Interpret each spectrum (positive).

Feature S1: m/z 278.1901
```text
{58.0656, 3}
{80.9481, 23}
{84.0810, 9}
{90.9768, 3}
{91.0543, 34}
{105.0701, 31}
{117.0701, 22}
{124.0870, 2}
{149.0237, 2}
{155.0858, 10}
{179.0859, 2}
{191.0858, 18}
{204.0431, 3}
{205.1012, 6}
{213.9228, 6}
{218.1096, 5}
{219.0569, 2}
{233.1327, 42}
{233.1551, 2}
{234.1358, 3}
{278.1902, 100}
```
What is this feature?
The ion is C20H24N+. Class: Dibenzocycloheptenes. It comes off at 339 s.
Peak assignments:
- 58.0656: C3H8N+
- 84.0810: C5H10N+
- 91.0543: C7H7+
- 105.0701: C8H9+
- 117.0701: C9H9+
- 155.0858: C12H11+
- 179.0859: C14H11+ (loss of C6H13N)
- 191.0858: C15H11+ (loss of C5H13N)
- 205.1012: C16H13+ (loss of C4H11N)
- 218.1096: C17H14+•
- 233.1327: C18H17+ (loss of C2H7N)
- 278.1902: precursor

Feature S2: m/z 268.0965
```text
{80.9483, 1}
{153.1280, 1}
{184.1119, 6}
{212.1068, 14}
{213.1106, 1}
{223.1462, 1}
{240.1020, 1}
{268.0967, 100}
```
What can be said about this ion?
The ion is C16H14NO3+. Class: Coumarins and derivatives. It comes off at 335 s.
Peak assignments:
- 184.1119: C13H14N+ (loss of C3O3)
- 212.1068: C14H14NO+ (loss of C2O2)
- 240.1020: C15H14NO2+ (loss of CO)
- 268.0967: precursor
Ranked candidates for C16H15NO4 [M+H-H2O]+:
- Coumarin 343, O=C(O)c1cc2cc3c4c(c2oc1=O)CCCN4CCC3 0.30
- something else 0.70

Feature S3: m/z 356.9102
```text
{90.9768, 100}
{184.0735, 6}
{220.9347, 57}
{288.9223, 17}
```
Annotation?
Unknown. It comes off at 398 s.

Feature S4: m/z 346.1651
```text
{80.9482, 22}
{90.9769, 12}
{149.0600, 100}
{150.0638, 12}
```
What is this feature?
Ion C19H24NO5+, likely [M+NH4]+ of C19H20O5; structure open. It comes off at 348 s.
Peak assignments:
- 149.0600: C9H9O2+
Ranked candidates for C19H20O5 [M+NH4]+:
- 3-(2-benzoyloxyethoxy)propyl benzoate, O=C(OCCCOCCOC(=O)c1ccccc1)c1ccccc1 0.29
- 2-(2-benzoyloxypropoxy)ethyl benzoate, CC(COCCOC(=O)c1ccccc1)OC(=O)c1ccccc1 0.20
- 2-(1-benzoyloxypropan-2-yloxy)ethyl benzoate, CC(COC(=O)c1ccccc1)OCCOC(=O)c1ccccc1 0.06
- something else 0.45

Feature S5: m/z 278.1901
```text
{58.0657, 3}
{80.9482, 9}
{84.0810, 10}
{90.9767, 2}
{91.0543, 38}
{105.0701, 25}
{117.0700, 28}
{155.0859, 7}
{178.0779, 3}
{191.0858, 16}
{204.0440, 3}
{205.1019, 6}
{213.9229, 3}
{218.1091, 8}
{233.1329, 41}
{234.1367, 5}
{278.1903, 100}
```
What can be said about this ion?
The ion is C20H24N+. Class: Dibenzocycloheptenes. It comes off at 309 s.
Peak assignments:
- 58.0657: C3H8N+
- 84.0810: C5H10N+
- 91.0543: C7H7+
- 105.0701: C8H9+
- 117.0700: C9H9+
- 155.0859: C12H11+
- 191.0858: C15H11+ (loss of C5H13N)
- 205.1019: C16H13+ (loss of C4H11N)
- 218.1091: C17H14+•
- 233.1329: C18H17+ (loss of C2H7N)
- 278.1903: precursor

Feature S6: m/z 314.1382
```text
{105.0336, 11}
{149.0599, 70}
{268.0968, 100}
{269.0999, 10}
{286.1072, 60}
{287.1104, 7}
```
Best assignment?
The ion is C18H20NO4+. Class: Coumarins and derivatives. It comes off at 349 s.
Peak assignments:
- 105.0336: C7H5O+
- 149.0599: C9H9O2+
- 268.0968: C16H14NO3+ (loss of C2H6O)
- 286.1072: C16H16NO4+ (loss of C2H4)

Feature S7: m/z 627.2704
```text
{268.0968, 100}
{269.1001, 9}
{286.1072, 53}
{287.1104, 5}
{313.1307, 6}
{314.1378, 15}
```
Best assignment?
The ion is C36H39N2O8+. It comes off at 320 s.
Peak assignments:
- 268.0968: C16H14NO3+
- 286.1072: C16H16NO4+
- 314.1378: C18H20NO4+
Ranked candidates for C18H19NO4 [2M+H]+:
- Coumarin 314, CCOC(=O)c1cc2cc3c4c(c2oc1=O)CCCN4CCC3 0.30
- something else 0.70

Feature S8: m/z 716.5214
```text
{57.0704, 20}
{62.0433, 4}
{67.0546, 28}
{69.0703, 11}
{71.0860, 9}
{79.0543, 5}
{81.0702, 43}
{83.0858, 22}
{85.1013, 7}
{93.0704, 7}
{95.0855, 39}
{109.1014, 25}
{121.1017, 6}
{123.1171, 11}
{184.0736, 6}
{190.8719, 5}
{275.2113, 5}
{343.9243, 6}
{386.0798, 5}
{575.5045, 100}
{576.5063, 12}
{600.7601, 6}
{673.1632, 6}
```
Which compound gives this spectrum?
The ion is C39H75NO8P+. Class: Glycerophospholipids. It comes off at 374 s.
Peak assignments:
- 57.0704: C4H9+
- 67.0546: C5H7+
- 69.0703: C5H9+
- 71.0860: C5H11+
- 79.0543: C6H7+
- 81.0702: C6H9+
- 83.0858: C6H11+
- 85.1013: C6H13+
- 93.0704: C7H9+
- 95.0855: C7H11+
- 109.1014: C8H13+
- 121.1017: C9H13+
- 123.1171: C9H15+
- 184.0736: C5H15NO4P+
- 575.5045: C37H67O4+

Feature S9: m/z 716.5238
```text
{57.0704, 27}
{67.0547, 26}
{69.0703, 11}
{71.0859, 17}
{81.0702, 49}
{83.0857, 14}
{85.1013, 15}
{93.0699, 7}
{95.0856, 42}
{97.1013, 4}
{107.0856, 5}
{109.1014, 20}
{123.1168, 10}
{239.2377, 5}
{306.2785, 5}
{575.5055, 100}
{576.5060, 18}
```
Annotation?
PE 34:2, C39H74NO8P, [M+H]+; phosphatidylethanolamine by its class-specific fragments. Only the total of carbons and double bonds is known. It comes off at 405 s.
Peak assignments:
- 57.0704: C4H9+
- 67.0547: C5H7+
- 69.0703: C5H9+
- 71.0859: C5H11+
- 81.0702: C6H9+
- 83.0857: C6H11+
- 85.1013: C6H13+
- 93.0699: C7H9+
- 95.0856: C7H11+
- 97.1013: C7H13+
- 107.0856: C8H11+
- 109.1014: C8H13+
- 123.1168: C9H15+
- 239.2377: C16H31O+
- 306.2785: C20H36NO+
- 575.5055: C37H67O4+

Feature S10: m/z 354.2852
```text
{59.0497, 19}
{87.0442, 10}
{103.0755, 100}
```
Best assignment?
Ion C17H40NO6+, likely [M+NH4]+ of C17H36O6; structure open. Class: Organooxygen compounds. It comes off at 344 s.
Peak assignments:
- 59.0497: C3H7O+
- 87.0442: C4H7O2+
- 103.0755: C5H11O2+
Ranked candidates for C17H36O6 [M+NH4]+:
- CCCCOCCOCCOCOCCOCCOCCCC 0.41
- something else 0.59

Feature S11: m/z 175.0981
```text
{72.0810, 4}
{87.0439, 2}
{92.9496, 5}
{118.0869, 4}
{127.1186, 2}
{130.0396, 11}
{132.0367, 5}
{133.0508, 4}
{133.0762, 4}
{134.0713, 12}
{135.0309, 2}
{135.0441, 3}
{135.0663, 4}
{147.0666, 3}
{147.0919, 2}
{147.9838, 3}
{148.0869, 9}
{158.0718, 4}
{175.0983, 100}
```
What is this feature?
The ion is C9H11N4+. It comes off at 427 s.
Peak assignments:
- 130.0396: C7H4N3+ (loss of C2H7N)
- 133.0508: C6H5N4+ (loss of C3H6)
- 133.0762: C8H9N2+ (loss of CH2N2)
- 134.0713: C7H8N3+ (loss of C2H3N)
- 135.0663: C6H7N4+ (loss of C3H4)
- 147.0666: C7H7N4+ (loss of C2H4)
- 148.0869: C8H10N3+ (loss of HCN)
- 158.0718: C9H8N3+ (loss of NH3)
- 175.0983: precursor

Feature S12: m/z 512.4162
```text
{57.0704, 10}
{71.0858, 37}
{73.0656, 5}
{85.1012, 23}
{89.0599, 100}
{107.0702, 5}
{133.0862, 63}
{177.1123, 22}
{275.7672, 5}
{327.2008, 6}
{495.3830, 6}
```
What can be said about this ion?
Ion C26H58NO8+, likely [M+NH4]+ of C26H54O8; structure open. Class: Organooxygen compounds. It comes off at 427 s.
Peak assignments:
- 57.0704: C4H9+
- 71.0858: C5H11+
- 73.0656: C4H9O+
- 85.1012: C6H13+
- 89.0599: C4H9O2+
- 107.0702: C4H11O3+
- 133.0862: C6H13O3+
- 177.1123: C8H17O4+
- 327.2008: C14H31O8+
Ranked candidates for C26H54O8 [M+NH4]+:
- Dodecylheptaglycol, CCCCCCCCCCCCOCCOCCOCCOCCOCCOCCOCCO 0.51
- something else 0.49
